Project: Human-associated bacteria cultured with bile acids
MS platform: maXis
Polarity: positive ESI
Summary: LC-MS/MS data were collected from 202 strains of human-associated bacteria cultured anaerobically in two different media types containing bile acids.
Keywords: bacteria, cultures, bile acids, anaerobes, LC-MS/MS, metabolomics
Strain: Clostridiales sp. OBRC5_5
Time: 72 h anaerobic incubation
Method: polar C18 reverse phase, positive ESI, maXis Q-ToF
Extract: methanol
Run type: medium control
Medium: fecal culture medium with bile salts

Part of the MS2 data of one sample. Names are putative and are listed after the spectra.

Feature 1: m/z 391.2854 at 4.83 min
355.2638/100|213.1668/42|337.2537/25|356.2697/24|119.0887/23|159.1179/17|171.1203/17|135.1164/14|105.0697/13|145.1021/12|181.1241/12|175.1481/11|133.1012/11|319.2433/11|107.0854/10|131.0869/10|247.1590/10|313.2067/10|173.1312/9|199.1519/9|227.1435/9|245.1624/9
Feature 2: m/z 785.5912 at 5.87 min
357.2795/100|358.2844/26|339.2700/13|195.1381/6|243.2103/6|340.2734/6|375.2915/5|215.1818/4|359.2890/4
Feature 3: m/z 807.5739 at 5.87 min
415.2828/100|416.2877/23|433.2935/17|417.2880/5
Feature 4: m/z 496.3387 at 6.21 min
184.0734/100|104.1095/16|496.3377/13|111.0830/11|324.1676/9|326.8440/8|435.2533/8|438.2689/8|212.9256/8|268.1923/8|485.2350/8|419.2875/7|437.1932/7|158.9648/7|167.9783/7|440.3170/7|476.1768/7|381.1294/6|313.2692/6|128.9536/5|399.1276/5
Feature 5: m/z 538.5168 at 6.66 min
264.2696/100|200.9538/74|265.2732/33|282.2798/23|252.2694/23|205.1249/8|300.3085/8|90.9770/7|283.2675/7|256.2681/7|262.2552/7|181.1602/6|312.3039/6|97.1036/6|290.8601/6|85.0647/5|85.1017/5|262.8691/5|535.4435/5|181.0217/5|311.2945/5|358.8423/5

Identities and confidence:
1 (391.2854): Ion formula C24H39O4+; adduct and structure open. Class: Steroids and steroid derivatives. (p = 0.99).
Peak formulas, by exact mass: m/z 355.2638 C24H35O2+ (2 H2O lost); m/z 337.2537 C24H33O+ (3 H2O lost); m/z 319.2433 C24H31+ (H8O4 lost); m/z 175.1481 C13H19+; m/z 145.1021 C11H13+; m/z 135.1164 C10H15+; m/z 133.1012 C10H13+; m/z 107.0854 C8H11+; m/z 105.0697 C8H9+
2 (785.5912): Ion formula C48H81O8+; adduct and structure open. Class: Steroids and steroid derivatives. (p = 1.00).
Peak formulas, by exact mass: m/z 375.2915 C24H39O3+; m/z 357.2795 C24H37O2+; m/z 339.2700 C24H35O+; m/z 243.2103 C18H27+; m/z 195.1381 C12H19O2+
Structure candidates for C24H40O4 [2M+H]+, most likely first: Deoxycholic acid, CC(CCC(=O)O)C1CCC2C3CCC4CC(O)CCC4(C)C3CC(O)C12C 0.30; ChenoDeoxyCholic acid, CC(CCC(=O)O)C1CCC2C3C(O)CC4CC(O)CCC4(C)C3CCC12C 0.13; Hyodeoxycholic acid, CC(CCC(=O)O)C1CCC2C3CC(O)C4CC(O)CCC4(C)C3CCC12C 0.05; CC(CCC(=O)O)C1CCC2C3CCC4CC(O)CCC4(C)C3C(O)CC12C 0.04; 1beta,3alpha-Dihydroxy-5beta-cholan-24-oic Acid, CC(CCC(=O)O)C1CCC2C3CCC4CC(O)CC(O)C4(C)C3CCC12C 0.03; something else 0.45
3 (807.5739): Ion formula C48H80NaO8+; adduct and structure open. Class: Steroids and steroid derivatives.
4 (496.3387): Ion formula C24H51NO7P+; adduct and structure open.
Peak formulas, by exact mass: m/z 496.3377 precursor; m/z 184.0734 C5H15NO4P+
5 (538.5168): [M+H]+ of Cer 18:1;O2/16:0, C34H67NO3 (rule-based lipid annotation).
Peak formulas, by exact mass: m/z 311.2945 C20H39O2+; m/z 282.2798 C18H36NO+; m/z 264.2696 C18H34N+; m/z 252.2694 C17H34N+; m/z 85.1017 C6H13+; m/z 85.0647 C5H9O+
